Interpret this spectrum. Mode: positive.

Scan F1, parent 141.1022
strong (>30%): 95.0857 114.0915 [C6H12NO+ (loss of HCN)]
medium (5-30%): 81.0700 [C6H9+ (loss of CH4N2O)] 95.0494 [C6H7O+ (loss of CH6N2)] 96.0809 [C6H10N+ (loss of CH3NO)] 97.0649 [C6H9O+ (loss of CH4N2)] 99.0918 [C5H11N2+ (loss of C2H2O)] 100.0757 [C5H10NO+ (loss of C2H3N)] 113.0711 [C5H9N2O+ (loss of C2H4)] 113.1074 [C6H13N2+ (loss of CO)] 123.0806 124.0758 [C7H10NO+ (loss of NH3)] 141.1022 [precursor]
weak (<5%): 79.0545 [C6H7+ (loss of CH6N2O)] 93.0701 96.0445 99.0441 116.9719
ID: Composition C7H13N2O+; not identified further. (p = 1.00). Retention time: 1.1 min.

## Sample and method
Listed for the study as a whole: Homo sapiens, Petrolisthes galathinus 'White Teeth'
Mass spectrometer: Q Exactive
Preparation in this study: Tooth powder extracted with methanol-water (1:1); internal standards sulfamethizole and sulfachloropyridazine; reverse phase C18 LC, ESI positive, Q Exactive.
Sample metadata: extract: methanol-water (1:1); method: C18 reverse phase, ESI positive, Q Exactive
Dataset: phase2 1000 teeth
Accession: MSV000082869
